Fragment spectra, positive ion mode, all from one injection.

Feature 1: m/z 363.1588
**TOP, 70-100%** 182.0812 [C9H12NO3+]
**HIGH, 30-70%** 136.0762 [C8H10NO+]; 165.0547 [C9H9O3+]
**MID, 10-30%** 119.0496 [C8H7O+]; 123.0437 [C7H7O2+]; 147.0441 [C9H7O2+]
**LOW, 0-10%** 91.0538 [C7H7+]; 95.0484 [C6H7O+]; 182.1040 [C6H16NO5+]; 183.0845
Annotation: Composition C18H23N2O6+; not identified further. Likely class: Carboxylic acids and derivatives. Confidence 1.00. Eluted at 142 s.

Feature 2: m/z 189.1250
**TOP, 70-100%** 84.0443 [C4H6NO+]; 130.0512 [C5H8NO3+ loss of C3H9N]; 172.0979 [C8H14NO3+ loss of NH3]
**HIGH, 30-70%** 85.0467; 110.0742; 143.1183 [C7H15N2O+ loss of CH2O2]
**MID, 10-30%** 81.9880; 152.9617; 165.0336; 173.1017
Annotation: C8H17N2O3+; most likely C8H16N2O3 as [M+H]+. No structure assigned. Likely class: Carboxylic acids and derivatives. Confidence 0.98. Eluted at 154 s.
Possible structures for C8H16N2O3 [M+H]+ (probability): 2-amino-5-oxo-5-(propylamino)pentanoic acid, CCCNC(=O)CCC(N)C(=O)O (38%); CC(C)NC(=O)CCC(N)C(=O)O (7%); something else (55%)

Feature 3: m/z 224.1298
**TOP, 70-100%** 165.0557 [C9H9O3+ loss of C3H9N]; 224.1281 [precursor]
**HIGH, 30-70%** 91.0535 [C7H7+]; 93.0705 [C7H9+]
**MID, 10-30%** 92.0583; 95.0481 [C6H7O+]; 121.0622; 147.0406; 166.0586
**LOW, 0-10%** 94.0715
Annotation: Composition C12H18NO3+; not identified further. Confidence 0.95. Eluted at 177 s.

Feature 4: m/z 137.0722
**TOP, 70-100%** 92.0503 [C6H6N+ loss of CH3NO]
**HIGH, 30-70%** 120.0437 [C7H6NO+ loss of NH3]; 137.0708 [precursor]
**MID, 10-30%** 76.0211; 91.0451; 118.0635; 135.0446
**LOW, 0-10%** 90.9472; 93.0572; 123.0673
Annotation: Composition C7H9N2O+; not identified further. Confidence 1.00. Eluted at 195 s.

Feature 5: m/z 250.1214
**TOP, 70-100%** 121.0755 [C7H9N2+]; 175.0858 [C10H11N2O+ loss of C2H5NO2]
**MID, 10-30%** 78.0431; 91.0559 [C7H7+]; 92.0477; 121.0853; 130.0500 [C5H8NO3+]; 175.0211; 187.0838; 232.1093 [C12H14N3O2+ loss of H2O]
Annotation: Best ion formula, uncertain: C12H16N3O3+. Confidence 0.58. Eluted at 196 s.

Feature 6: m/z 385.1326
**TOP, 70-100%** 136.0617
**HIGH, 30-70%** 88.0208 [C3H6NS+]; 134.0274 [C4H8NO2S+]
**MID, 10-30%** 250.0727; 385.1311 [precursor]
**LOW, 0-10%** 135.0357; 137.0641; 251.0728; 273.7994; 357.9632
Annotation: Tentative: S-adenosylhomocysteine (C14H20N6O5S, [M+H]+), c1nc2c(N)ncnc2n1C1OC(CSCCC(N)C(=O)O)C(O)C1O, or a close isomer. Compound class: Nucleosides, nucleotides, and analogues / 5-deoxyribonucleosides. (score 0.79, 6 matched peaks). Eluted at 233 s.

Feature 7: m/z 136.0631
**TOP, 70-100%** 136.0613 [precursor]
**HIGH, 30-70%** 119.0343 [C5H3N4+ loss of NH3]
**LOW, 0-10%** 92.0278; 104.0481; 104.9244; 104.9809; 106.0675; 109.0539; 119.1338; 120.0479
Annotation: Composition C5H6N5+; not identified further. Confidence 1.00. Eluted at 261 s.

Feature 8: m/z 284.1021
**TOP, 70-100%** 152.0569 [C5H6N5O+]
**MID, 10-30%** 135.0300; 153.0426
**LOW, 0-10%** 110.0343 [C4H4N3O+]; 116.9677; 128.0468; 152.0814 [C7H10N3O+]; 153.0587; 156.9946; 183.0718
Annotation: C10H14N5O5+; most likely C10H13N5O5 as [M+H]+. No structure assigned. Likely class: Purine nucleosides. Confidence 0.94. Eluted at 280 s.
Possible structures for C10H13N5O5 [M+H]+ (probability): Guanosine, Nc1nc2c(ncn2C2OC(CO)C(O)C2O)c(=O)[nH]1 (41%); something else (59%)
